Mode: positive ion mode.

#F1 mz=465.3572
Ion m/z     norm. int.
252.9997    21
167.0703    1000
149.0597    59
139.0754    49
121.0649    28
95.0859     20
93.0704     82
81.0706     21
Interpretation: Best ion formula, uncertain: C28H49O5+. Estimated probability 0.79. Energy setting: 27.5.
Assigned peaks: m/z 167.0703 C9H11O3+; m/z 149.0597 C9H9O2+; m/z 139.0754 C8H11O2+; m/z 93.0704 C7H9+

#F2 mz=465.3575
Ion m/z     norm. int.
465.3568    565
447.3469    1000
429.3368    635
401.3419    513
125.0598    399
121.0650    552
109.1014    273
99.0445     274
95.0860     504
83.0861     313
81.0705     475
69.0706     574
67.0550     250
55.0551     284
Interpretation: Ion formula C28H49O5+; adduct and structure open. Estimated probability 0.93. Energy setting: 27.5.
Assigned peaks: m/z 465.3568 C28H49O5+ (precursor); m/z 447.3469 C28H47O4+ loss of H2O; m/z 429.3368 C28H45O3+ loss of 2 H2O; m/z 401.3419 C27H45O2+ loss of CH2O2 + H2O; m/z 125.0598 C7H9O2+; m/z 121.0650 C8H9O+; m/z 109.1014 C8H13+; m/z 99.0445 C5H7O2+; m/z 95.0860 C7H11+; m/z 83.0861 C6H11+; m/z 81.0705 C6H9+; m/z 69.0706 C5H9+; m/z 67.0550 C5H7+; m/z 55.0551 C4H7+

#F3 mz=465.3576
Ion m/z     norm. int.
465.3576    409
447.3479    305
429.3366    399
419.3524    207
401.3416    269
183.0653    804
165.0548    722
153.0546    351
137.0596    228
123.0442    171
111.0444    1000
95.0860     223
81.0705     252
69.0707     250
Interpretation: Ion formula C28H49O5+; adduct and structure open. Estimated probability 0.99. Energy setting: 27.5.
Assigned peaks: m/z 465.3576 C28H49O5+ (precursor); m/z 447.3479 C28H47O4+ loss of H2O; m/z 429.3366 C28H45O3+ loss of 2 H2O; m/z 419.3524 C27H47O3+ loss of CH2O2; m/z 401.3416 C27H45O2+ loss of CH2O2 + H2O; m/z 183.0653 C9H11O4+; m/z 165.0548 C9H9O3+; m/z 153.0546 C8H9O3+; m/z 137.0596 C8H9O2+; m/z 123.0442 C7H7O2+; m/z 111.0444 C6H7O2+; m/z 95.0860 C7H11+; m/z 81.0705 C6H9+; m/z 69.0707 C5H9+

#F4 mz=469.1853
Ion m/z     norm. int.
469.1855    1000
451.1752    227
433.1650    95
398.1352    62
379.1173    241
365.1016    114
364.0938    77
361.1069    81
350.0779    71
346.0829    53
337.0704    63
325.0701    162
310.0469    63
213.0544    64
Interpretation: Ion formula C26H29O8+; adduct and structure open. Class: Isoflavonoids. Estimated probability 1.00. Energy setting: 27.5.
Assigned peaks: m/z 469.1855 C26H29O8+ (precursor); m/z 451.1752 C26H27O7+ loss of H2O; m/z 433.1650 C26H25O6+ loss of 2 H2O; m/z 398.1352 C22H22O7+•; m/z 379.1173 C22H19O6+ loss of C4H10O2; m/z 365.1016 C21H17O6+ loss of C5H12O2; m/z 364.0938 C21H16O6+•; m/z 350.0779 C20H14O6+•; m/z 337.0704 C19H13O6+ loss of C7H16O2; m/z 325.0701 C18H13O6+ loss of C8H16O2; m/z 310.0469 C17H10O6+•; m/z 213.0544 C13H9O3+

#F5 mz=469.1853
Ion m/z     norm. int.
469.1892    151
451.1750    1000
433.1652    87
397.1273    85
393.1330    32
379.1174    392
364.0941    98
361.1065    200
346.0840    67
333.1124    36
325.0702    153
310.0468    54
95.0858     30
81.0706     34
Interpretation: Ion formula C26H29O8+; adduct and structure open. Estimated probability 1.00. Energy setting: 27.5.
Assigned peaks: m/z 469.1892 C26H29O8+ (precursor); m/z 451.1750 C26H27O7+ loss of H2O; m/z 433.1652 C26H25O6+ loss of 2 H2O; m/z 397.1273 C22H21O7+ loss of C4H8O; m/z 379.1174 C22H19O6+ loss of C4H10O2; m/z 325.0702 C18H13O6+ loss of C8H16O2

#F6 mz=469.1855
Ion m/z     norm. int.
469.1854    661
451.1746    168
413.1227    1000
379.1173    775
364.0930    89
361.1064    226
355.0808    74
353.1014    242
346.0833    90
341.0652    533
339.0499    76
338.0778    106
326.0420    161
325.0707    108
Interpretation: Ion formula C26H29O8+; adduct and structure open. Estimated probability 0.98. Energy setting: 27.5.
Assigned peaks: m/z 469.1854 C26H29O8+ (precursor); m/z 451.1746 C26H27O7+ loss of H2O; m/z 413.1227 C22H21O8+ loss of C4H8; m/z 379.1173 C22H19O6+ loss of C4H10O2; m/z 355.0808 C19H15O7+ loss of C7H14O; m/z 353.1014 C20H17O6+ loss of C6H12O2; m/z 341.0652 C18H13O7+ loss of C8H16O; m/z 339.0499 C18H11O7+ loss of C8H18O; m/z 338.0778 C19H14O6+•; m/z 326.0420 C17H10O7+•; m/z 325.0707 C18H13O6+ loss of C8H16O2

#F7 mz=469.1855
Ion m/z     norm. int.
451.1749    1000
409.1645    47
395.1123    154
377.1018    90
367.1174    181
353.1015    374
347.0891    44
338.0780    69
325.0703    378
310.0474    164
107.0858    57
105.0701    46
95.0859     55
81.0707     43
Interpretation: Best ion formula, uncertain: C26H29O8+. Estimated probability 0.83. Energy setting: 27.5.
Assigned peaks: m/z 451.1749 C26H27O7+ loss of H2O; m/z 409.1645 C24H25O6+ loss of C2H4O2; m/z 395.1123 C22H19O7+ loss of C4H10O; m/z 367.1174 C21H19O6+ loss of C5H10O2; m/z 353.1015 C20H17O6+ loss of C6H12O2; m/z 325.0703 C18H13O6+ loss of C8H16O2; m/z 310.0474 C17H10O6+•; m/z 107.0858 C8H11+; m/z 105.0701 C8H9+; m/z 95.0859 C7H11+; m/z 81.0707 C6H9+

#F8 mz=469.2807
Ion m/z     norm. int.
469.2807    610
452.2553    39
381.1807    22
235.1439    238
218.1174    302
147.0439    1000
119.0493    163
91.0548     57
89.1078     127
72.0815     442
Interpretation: Ion formula C26H37N4O4+; adduct and structure open. Estimated probability 0.93. Energy setting: 27.5.
Assigned peaks: m/z 469.2807 C26H37N4O4+ (precursor); m/z 235.1439 C13H19N2O2+; m/z 218.1174 C13H16NO2+; m/z 147.0439 C9H7O2+; m/z 119.0493 C8H7O+; m/z 91.0548 C7H7+; m/z 89.1078 C4H13N2+; m/z 72.0815 C4H10N+

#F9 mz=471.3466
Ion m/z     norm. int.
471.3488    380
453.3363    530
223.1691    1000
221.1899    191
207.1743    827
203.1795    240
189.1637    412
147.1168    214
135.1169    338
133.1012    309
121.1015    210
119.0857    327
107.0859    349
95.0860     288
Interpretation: Ion formula C30H47O4+; adduct and structure open. Estimated probability 1.00. Energy setting: 27.5.
Assigned peaks: m/z 471.3488 C30H47O4+ (precursor); m/z 453.3363 C30H45O3+ loss of H2O; m/z 223.1691 C14H23O2+; m/z 221.1899 C15H25O+; m/z 207.1743 C14H23O+; m/z 203.1795 C15H23+; m/z 189.1637 C14H21+; m/z 147.1168 C11H15+; m/z 135.1169 C10H15+; m/z 133.1012 C10H13+; m/z 121.1015 C9H13+; m/z 119.0857 C9H11+; m/z 107.0859 C8H11+; m/z 95.0860 C7H11+

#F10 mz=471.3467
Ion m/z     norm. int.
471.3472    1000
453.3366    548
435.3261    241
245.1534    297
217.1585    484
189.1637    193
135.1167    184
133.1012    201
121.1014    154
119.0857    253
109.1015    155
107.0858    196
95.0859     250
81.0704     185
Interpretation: Ion formula C30H47O4+; adduct and structure open. Estimated probability 1.00. Energy setting: 27.5.
Assigned peaks: m/z 471.3472 C30H47O4+ (precursor); m/z 453.3366 C30H45O3+ loss of H2O; m/z 435.3261 C30H43O2+ loss of 2 H2O; m/z 245.1534 C16H21O2+; m/z 217.1585 C15H21O+; m/z 189.1637 C14H21+; m/z 135.1167 C10H15+; m/z 133.1012 C10H13+; m/z 121.1014 C9H13+; m/z 119.0857 C9H11+; m/z 109.1015 C8H13+; m/z 107.0858 C8H11+; m/z 95.0859 C7H11+; m/z 81.0704 C6H9+

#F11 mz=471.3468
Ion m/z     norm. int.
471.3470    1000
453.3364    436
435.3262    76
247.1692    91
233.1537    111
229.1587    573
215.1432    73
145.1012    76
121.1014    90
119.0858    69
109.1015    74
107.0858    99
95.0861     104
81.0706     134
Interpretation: Ion formula C30H47O4+; adduct and structure open. Estimated probability 1.00. Energy setting: 27.5.
Assigned peaks: m/z 471.3470 C30H47O4+ (precursor); m/z 453.3364 C30H45O3+ loss of H2O; m/z 435.3262 C30H43O2+ loss of 2 H2O; m/z 247.1692 C16H23O2+; m/z 233.1537 C15H21O2+; m/z 229.1587 C16H21O+; m/z 215.1432 C15H19O+; m/z 145.1012 C11H13+; m/z 121.1014 C9H13+; m/z 119.0858 C9H11+; m/z 109.1015 C8H13+; m/z 107.0858 C8H11+; m/z 95.0861 C7H11+; m/z 81.0706 C6H9+

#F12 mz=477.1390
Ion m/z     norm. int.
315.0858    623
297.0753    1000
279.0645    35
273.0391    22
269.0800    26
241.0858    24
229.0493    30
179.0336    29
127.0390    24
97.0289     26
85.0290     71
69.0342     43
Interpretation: Ion C23H25O11+, likely [M+H]+ of C23H24O11; structure open. Estimated probability 0.98. Energy setting: 27.5.
Assigned peaks: m/z 315.0858 C17H15O6+ loss of C6H10O5; m/z 297.0753 C17H13O5+ loss of C6H12O6; m/z 85.0290 C4H5O2+; m/z 69.0342 C4H5O+

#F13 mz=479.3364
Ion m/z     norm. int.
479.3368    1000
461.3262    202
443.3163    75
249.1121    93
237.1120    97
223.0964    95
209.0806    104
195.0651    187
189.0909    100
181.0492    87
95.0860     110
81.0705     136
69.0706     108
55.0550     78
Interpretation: Ion formula C28H47O6+; adduct and structure open. Estimated probability 0.97. Energy setting: 27.5.
Assigned peaks: m/z 479.3368 C28H47O6+ (precursor); m/z 461.3262 C28H45O5+ loss of H2O; m/z 443.3163 C28H43O4+ loss of 2 H2O; m/z 249.1121 C14H17O4+; m/z 237.1120 C13H17O4+; m/z 223.0964 C12H15O4+; m/z 209.0806 C11H13O4+; m/z 195.0651 C10H11O4+; m/z 189.0909 C12H13O2+; m/z 181.0492 C9H9O4+; m/z 95.0860 C7H11+; m/z 81.0705 C6H9+; m/z 69.0706 C5H9+; m/z 55.0550 C4H7+

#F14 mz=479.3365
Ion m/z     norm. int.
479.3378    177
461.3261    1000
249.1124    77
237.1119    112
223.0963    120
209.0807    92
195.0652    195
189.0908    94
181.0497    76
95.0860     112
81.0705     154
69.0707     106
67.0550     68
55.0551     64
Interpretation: Ion formula C28H47O6+; adduct and structure open. Estimated probability 0.97. Energy setting: 27.5.
Assigned peaks: m/z 479.3378 C28H47O6+ (precursor); m/z 461.3261 C28H45O5+ loss of H2O; m/z 249.1124 C14H17O4+; m/z 237.1119 C13H17O4+; m/z 223.0963 C12H15O4+; m/z 209.0807 C11H13O4+; m/z 195.0652 C10H11O4+; m/z 189.0908 C12H13O2+; m/z 181.0497 C9H9O4+; m/z 95.0860 C7H11+; m/z 81.0705 C6H9+; m/z 69.0707 C5H9+; m/z 67.0550 C5H7+; m/z 55.0551 C4H7+

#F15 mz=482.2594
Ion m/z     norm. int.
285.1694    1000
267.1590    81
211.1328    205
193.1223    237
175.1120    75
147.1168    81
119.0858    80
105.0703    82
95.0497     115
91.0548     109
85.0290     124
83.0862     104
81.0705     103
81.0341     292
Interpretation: Ion C21H40NO11+, likely [M+NH4]+ of C21H36O11; structure open. Estimated probability 0.96. Energy setting: 27.5.
Assigned peaks: m/z 285.1694 C15H25O5+ loss of C6H15NO6; m/z 211.1328 C12H19O3+; m/z 193.1223 C12H17O2+; m/z 175.1120 C12H15O+; m/z 147.1168 C11H15+; m/z 119.0858 C9H11+; m/z 105.0703 C8H9+; m/z 95.0497 C6H7O+; m/z 91.0548 C7H7+; m/z 85.0290 C4H5O2+; m/z 83.0862 C6H11+; m/z 81.0705 C6H9+; m/z 81.0341 C5H5O+

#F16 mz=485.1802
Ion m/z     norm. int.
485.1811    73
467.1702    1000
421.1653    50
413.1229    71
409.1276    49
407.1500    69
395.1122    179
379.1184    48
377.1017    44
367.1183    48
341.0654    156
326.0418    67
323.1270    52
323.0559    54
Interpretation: Ion formula C26H29O9+; adduct and structure open. Estimated probability 0.99. Energy setting: 27.5.
Assigned peaks: m/z 485.1811 C26H29O9+ (precursor); m/z 467.1702 C26H27O8+ loss of H2O; m/z 421.1653 C25H25O6+ loss of CH2O2 + H2O; m/z 413.1229 C22H21O8+ loss of C4H8O; m/z 409.1276 C23H21O7+ loss of C3H8O2; m/z 407.1500 C24H23O6+ loss of C2H6O3; m/z 395.1122 C22H19O7+ loss of C4H10O2; m/z 379.1184 C22H19O6+ loss of C4H10O3; m/z 367.1183 C21H19O6+ loss of C5H10O3; m/z 341.0654 C18H13O7+ loss of C8H16O2; m/z 323.1270 C20H19O4+ loss of C6H10O5; m/z 323.0559 C18H11O6+ loss of C8H18O3

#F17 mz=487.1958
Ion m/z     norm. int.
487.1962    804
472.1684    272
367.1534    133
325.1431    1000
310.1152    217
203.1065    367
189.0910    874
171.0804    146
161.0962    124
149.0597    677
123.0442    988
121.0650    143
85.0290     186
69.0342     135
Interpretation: Ion formula C26H31O9+; adduct and structure open. Estimated probability 0.99. Energy setting: 27.5.
Assigned peaks: m/z 487.1962 C26H31O9+ (precursor); m/z 367.1534 C22H23O5+ loss of C4H8O4; m/z 325.1431 C20H21O4+ loss of C6H10O5; m/z 203.1065 C13H15O2+; m/z 189.0910 C12H13O2+; m/z 171.0804 C12H11O+; m/z 161.0962 C11H13O+; m/z 149.0597 C9H9O2+; m/z 123.0442 C7H7O2+; m/z 121.0650 C8H9O+; m/z 85.0290 C4H5O2+; m/z 69.0342 C4H5O+

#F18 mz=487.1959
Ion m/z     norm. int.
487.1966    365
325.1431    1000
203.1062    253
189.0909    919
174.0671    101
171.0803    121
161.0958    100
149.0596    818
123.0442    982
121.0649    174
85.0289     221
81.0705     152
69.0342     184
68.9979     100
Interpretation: Ion formula C26H31O9+; adduct and structure open. Estimated probability 0.99. Energy setting: 27.5.
Assigned peaks: m/z 487.1966 C26H31O9+ (precursor); m/z 325.1431 C20H21O4+ loss of C6H10O5; m/z 203.1062 C13H15O2+; m/z 189.0909 C12H13O2+; m/z 174.0671 C11H10O2+•; m/z 171.0803 C12H11O+; m/z 161.0958 C11H13O+; m/z 149.0596 C9H9O2+; m/z 123.0442 C7H7O2+; m/z 121.0649 C8H9O+; m/z 85.0289 C4H5O2+; m/z 81.0705 C6H9+; m/z 69.0342 C4H5O+; m/z 68.9979 C3HO2+

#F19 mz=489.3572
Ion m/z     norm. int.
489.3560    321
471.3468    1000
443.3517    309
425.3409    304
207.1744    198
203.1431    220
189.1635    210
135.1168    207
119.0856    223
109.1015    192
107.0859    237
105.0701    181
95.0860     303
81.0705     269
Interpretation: Ion formula C30H49O5+; adduct and structure open. Estimated probability 1.00. Energy setting: 27.5.
Assigned peaks: m/z 489.3560 C30H49O5+ (precursor); m/z 471.3468 C30H47O4+ loss of H2O; m/z 443.3517 C29H47O3+ loss of CH2O2; m/z 425.3409 C29H45O2+ loss of CH2O2 + H2O; m/z 207.1744 C14H23O+; m/z 203.1431 C14H19O+; m/z 189.1635 C14H21+; m/z 135.1168 C10H15+; m/z 119.0856 C9H11+; m/z 109.1015 C8H13+; m/z 107.0859 C8H11+; m/z 105.0701 C8H9+; m/z 95.0860 C7H11+; m/z 81.0705 C6H9+

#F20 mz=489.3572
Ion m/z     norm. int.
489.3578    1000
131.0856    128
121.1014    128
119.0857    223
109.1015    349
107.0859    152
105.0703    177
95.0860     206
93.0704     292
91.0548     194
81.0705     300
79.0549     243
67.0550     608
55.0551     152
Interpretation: Ion formula C30H49O5+; adduct and structure open. Estimated probability 1.00. Energy setting: 27.5.
Assigned peaks: m/z 489.3578 C30H49O5+ (precursor); m/z 131.0856 C10H11+; m/z 121.1014 C9H13+; m/z 119.0857 C9H11+; m/z 109.1015 C8H13+; m/z 107.0859 C8H11+; m/z 105.0703 C8H9+; m/z 95.0860 C7H11+; m/z 93.0704 C7H9+; m/z 91.0548 C7H7+; m/z 81.0705 C6H9+; m/z 79.0549 C6H7+; m/z 67.0550 C5H7+; m/z 55.0551 C4H7+

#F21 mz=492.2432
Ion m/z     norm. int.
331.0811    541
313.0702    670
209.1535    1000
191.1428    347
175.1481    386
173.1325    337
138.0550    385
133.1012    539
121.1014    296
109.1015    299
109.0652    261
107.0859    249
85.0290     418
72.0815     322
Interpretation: Ion formula C22H38NO11+; adduct and structure open. Estimated probability 1.00. Energy setting: 27.5.
Assigned peaks: m/z 209.1535 C13H21O2+; m/z 191.1428 C13H19O+; m/z 175.1481 C13H19+; m/z 173.1325 C13H17+; m/z 133.1012 C10H13+; m/z 121.1014 C9H13+; m/z 109.1015 C8H13+; m/z 109.0652 C7H9O+; m/z 107.0859 C8H11+; m/z 85.0290 C4H5O2+

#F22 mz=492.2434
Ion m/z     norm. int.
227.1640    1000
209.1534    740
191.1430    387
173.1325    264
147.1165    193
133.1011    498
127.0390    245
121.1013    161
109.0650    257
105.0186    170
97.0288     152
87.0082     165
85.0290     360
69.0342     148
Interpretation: Ion C22H38NO11+, likely [M+NH4]+ of C22H34O11; structure open. Estimated probability 0.98. Energy setting: 27.5.
Assigned peaks: m/z 227.1640 C13H23O3+; m/z 209.1534 C13H21O2+; m/z 191.1430 C13H19O+; m/z 173.1325 C13H17+; m/z 147.1165 C11H15+; m/z 133.1011 C10H13+; m/z 127.0390 C6H7O3+; m/z 121.1013 C9H13+; m/z 109.0650 C7H9O+; m/z 105.0186 C3H5O4+; m/z 97.0288 C5H5O2+; m/z 87.0082 C3H3O3+; m/z 85.0290 C4H5O2+; m/z 69.0342 C4H5O+

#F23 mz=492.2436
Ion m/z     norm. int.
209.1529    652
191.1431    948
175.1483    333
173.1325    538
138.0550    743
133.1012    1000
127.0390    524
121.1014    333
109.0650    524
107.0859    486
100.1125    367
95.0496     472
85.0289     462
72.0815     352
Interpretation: Ion formula C22H38NO11+; adduct and structure open. Estimated probability 0.98. Energy setting: 27.5.
Assigned peaks: m/z 209.1529 C13H21O2+; m/z 191.1431 C13H19O+; m/z 175.1483 C13H19+; m/z 173.1325 C13H17+; m/z 133.1012 C10H13+; m/z 127.0390 C6H7O3+; m/z 121.1014 C9H13+; m/z 109.0650 C7H9O+; m/z 107.0859 C8H11+; m/z 95.0496 C6H7O+; m/z 85.0289 C4H5O2+

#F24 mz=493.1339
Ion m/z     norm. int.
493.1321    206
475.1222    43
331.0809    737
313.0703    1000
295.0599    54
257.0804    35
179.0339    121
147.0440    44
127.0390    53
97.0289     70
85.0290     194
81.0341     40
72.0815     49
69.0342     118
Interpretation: Ion formula C23H25O12+; adduct and structure open. Estimated probability 1.00. Energy setting: 27.5.
Assigned peaks: m/z 493.1321 C23H25O12+ (precursor); m/z 475.1222 C23H23O11+ loss of H2O; m/z 331.0809 C17H15O7+ loss of C6H10O5; m/z 313.0703 C17H13O6+ loss of C6H12O6; m/z 295.0599 C17H11O5+ loss of C6H14O7; m/z 179.0339 C9H7O4+; m/z 147.0440 C9H7O2+; m/z 127.0390 C6H7O3+; m/z 97.0289 C5H5O2+; m/z 85.0290 C4H5O2+; m/z 81.0341 C5H5O+; m/z 69.0342 C4H5O+

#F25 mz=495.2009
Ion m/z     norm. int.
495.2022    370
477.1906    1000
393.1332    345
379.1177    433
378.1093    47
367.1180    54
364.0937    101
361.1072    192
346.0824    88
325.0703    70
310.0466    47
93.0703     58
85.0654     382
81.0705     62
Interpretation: Best ion formula, uncertain: C28H31O8+. Estimated probability 0.85. Energy setting: 27.5.
Assigned peaks: m/z 495.2022 C28H31O8+ (precursor); m/z 477.1906 C28H29O7+ loss of H2O; m/z 393.1332 C23H21O6+ loss of C5H10O2; m/z 379.1177 C22H19O6+ loss of C6H12O2; m/z 367.1180 C21H19O6+ loss of C7H12O2; m/z 364.0937 C21H16O6+•; m/z 361.1072 C22H17O5+ loss of C6H14O3; m/z 325.0703 C18H13O6+ loss of C10H18O2; m/z 93.0703 C7H9+; m/z 85.0654 C5H9O+; m/z 81.0705 C6H9+

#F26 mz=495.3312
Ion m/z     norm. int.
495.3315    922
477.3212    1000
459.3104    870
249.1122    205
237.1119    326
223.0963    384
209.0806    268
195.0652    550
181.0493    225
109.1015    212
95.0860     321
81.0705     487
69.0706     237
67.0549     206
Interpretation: Ion formula C28H47O7+; adduct and structure open. Estimated probability 0.98. Energy setting: 27.5.
Assigned peaks: m/z 495.3315 C28H47O7+ (precursor); m/z 477.3212 C28H45O6+ loss of H2O; m/z 459.3104 C28H43O5+ loss of 2 H2O; m/z 249.1122 C14H17O4+; m/z 237.1119 C13H17O4+; m/z 223.0963 C12H15O4+; m/z 209.0806 C11H13O4+; m/z 195.0652 C10H11O4+; m/z 181.0493 C9H9O4+; m/z 109.1015 C8H13+; m/z 95.0860 C7H11+; m/z 81.0705 C6H9+; m/z 69.0706 C5H9+; m/z 67.0549 C5H7+

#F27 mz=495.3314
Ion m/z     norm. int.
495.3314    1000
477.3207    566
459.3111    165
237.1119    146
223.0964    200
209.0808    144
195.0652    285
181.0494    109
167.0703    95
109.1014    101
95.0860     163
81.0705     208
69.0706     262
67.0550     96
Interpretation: Ion formula C28H47O7+; adduct and structure open. Estimated probability 0.98. Energy setting: 27.5.
Assigned peaks: m/z 495.3314 C28H47O7+ (precursor); m/z 477.3207 C28H45O6+ loss of H2O; m/z 459.3111 C28H43O5+ loss of 2 H2O; m/z 237.1119 C13H17O4+; m/z 223.0964 C12H15O4+; m/z 209.0808 C11H13O4+; m/z 195.0652 C10H11O4+; m/z 181.0494 C9H9O4+; m/z 167.0703 C9H11O3+; m/z 109.1014 C8H13+; m/z 95.0860 C7H11+; m/z 81.0705 C6H9+; m/z 69.0706 C5H9+; m/z 67.0550 C5H7+

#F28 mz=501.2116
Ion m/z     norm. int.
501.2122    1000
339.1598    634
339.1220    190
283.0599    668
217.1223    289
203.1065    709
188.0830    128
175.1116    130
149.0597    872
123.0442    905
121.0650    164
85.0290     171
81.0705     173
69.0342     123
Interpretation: Ion formula C27H33O9+; adduct and structure open. Estimated probability 0.99. Energy setting: 27.5.
Assigned peaks: m/z 501.2122 C27H33O9+ (precursor); m/z 339.1598 C21H23O4+ loss of C6H10O5; m/z 339.1220 C20H19O5+ loss of C7H14O4; m/z 283.0599 C16H11O5+; m/z 217.1223 C14H17O2+; m/z 203.1065 C13H15O2+; m/z 188.0830 C12H12O2+•; m/z 175.1116 C12H15O+; m/z 149.0597 C9H9O2+; m/z 123.0442 C7H7O2+; m/z 121.0650 C8H9O+; m/z 85.0290 C4H5O2+; m/z 81.0705 C6H9+; m/z 69.0342 C4H5O+

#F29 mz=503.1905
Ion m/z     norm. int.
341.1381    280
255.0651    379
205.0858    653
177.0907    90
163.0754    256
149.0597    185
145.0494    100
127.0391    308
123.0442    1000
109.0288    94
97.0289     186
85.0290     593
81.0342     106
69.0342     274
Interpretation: Ion formula C26H31O10+; adduct and structure open. Estimated probability 0.97. Energy setting: 27.5.
Assigned peaks: m/z 341.1381 C20H21O5+ loss of C6H10O5; m/z 255.0651 C15H11O4+; m/z 205.0858 C12H13O3+; m/z 177.0907 C11H13O2+; m/z 163.0754 C10H11O2+; m/z 149.0597 C9H9O2+; m/z 145.0494 C6H9O4+; m/z 127.0391 C6H7O3+; m/z 123.0442 C7H7O2+; m/z 109.0288 C6H5O2+; m/z 97.0289 C5H5O2+; m/z 85.0290 C4H5O2+; m/z 81.0342 C5H5O+; m/z 69.0342 C4H5O+

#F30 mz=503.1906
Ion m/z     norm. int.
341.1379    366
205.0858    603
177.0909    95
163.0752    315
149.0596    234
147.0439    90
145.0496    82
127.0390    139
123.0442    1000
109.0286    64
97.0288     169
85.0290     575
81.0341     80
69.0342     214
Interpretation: Ion formula C26H31O10+; adduct and structure open. Estimated probability 0.97. Energy setting: 27.5.
Assigned peaks: m/z 341.1379 C20H21O5+ loss of C6H10O5; m/z 205.0858 C12H13O3+; m/z 177.0909 C11H13O2+; m/z 163.0752 C10H11O2+; m/z 149.0596 C9H9O2+; m/z 147.0439 C9H7O2+; m/z 145.0496 C6H9O4+; m/z 127.0390 C6H7O3+; m/z 123.0442 C7H7O2+; m/z 109.0286 C6H5O2+; m/z 97.0288 C5H5O2+; m/z 85.0290 C4H5O2+; m/z 81.0341 C5H5O+; m/z 69.0342 C4H5O+

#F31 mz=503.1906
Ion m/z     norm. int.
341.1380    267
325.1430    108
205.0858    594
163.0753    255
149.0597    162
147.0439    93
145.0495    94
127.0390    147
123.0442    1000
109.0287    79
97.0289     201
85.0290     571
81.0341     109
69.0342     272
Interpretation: Ion formula C26H31O10+; adduct and structure open. Estimated probability 0.97. Energy setting: 27.5.
Assigned peaks: m/z 341.1380 C20H21O5+ loss of C6H10O5; m/z 325.1430 C20H21O4+ loss of C6H10O6; m/z 205.0858 C12H13O3+; m/z 163.0753 C10H11O2+; m/z 149.0597 C9H9O2+; m/z 147.0439 C9H7O2+; m/z 145.0495 C6H9O4+; m/z 127.0390 C6H7O3+; m/z 123.0442 C7H7O2+; m/z 109.0287 C6H5O2+; m/z 97.0289 C5H5O2+; m/z 85.0290 C4H5O2+; m/z 81.0341 C5H5O+; m/z 69.0342 C4H5O+

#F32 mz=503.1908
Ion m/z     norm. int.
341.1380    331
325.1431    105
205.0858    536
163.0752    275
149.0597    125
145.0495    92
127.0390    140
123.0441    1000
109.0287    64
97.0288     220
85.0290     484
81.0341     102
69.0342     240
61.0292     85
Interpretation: Ion formula C26H31O10+; adduct and structure open. Estimated probability 0.97. Energy setting: 27.5.
Assigned peaks: m/z 341.1380 C20H21O5+ loss of C6H10O5; m/z 325.1431 C20H21O4+ loss of C6H10O6; m/z 205.0858 C12H13O3+; m/z 163.0752 C10H11O2+; m/z 149.0597 C9H9O2+; m/z 145.0495 C6H9O4+; m/z 127.0390 C6H7O3+; m/z 123.0441 C7H7O2+; m/z 109.0287 C6H5O2+; m/z 97.0288 C5H5O2+; m/z 85.0290 C4H5O2+; m/z 81.0341 C5H5O+; m/z 69.0342 C4H5O+; m/z 61.0292 C2H5O2+

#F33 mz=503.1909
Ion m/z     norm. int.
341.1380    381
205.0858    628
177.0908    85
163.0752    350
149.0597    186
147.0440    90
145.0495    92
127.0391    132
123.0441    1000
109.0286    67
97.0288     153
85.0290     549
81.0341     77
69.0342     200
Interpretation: Ion formula C26H31O10+; adduct and structure open. Estimated probability 0.97. Energy setting: 27.5.
Assigned peaks: m/z 341.1380 C20H21O5+ loss of C6H10O5; m/z 205.0858 C12H13O3+; m/z 177.0908 C11H13O2+; m/z 163.0752 C10H11O2+; m/z 149.0597 C9H9O2+; m/z 147.0440 C9H7O2+; m/z 145.0495 C6H9O4+; m/z 127.0391 C6H7O3+; m/z 123.0441 C7H7O2+; m/z 109.0286 C6H5O2+; m/z 97.0288 C5H5O2+; m/z 85.0290 C4H5O2+; m/z 81.0341 C5H5O+; m/z 69.0342 C4H5O+

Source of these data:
Study organism: Ormosia hosiei
MS platform: Q Exactive
Dataset: Reference metabolome of Ormosia hosiei, several tissues, redundant spectra removed
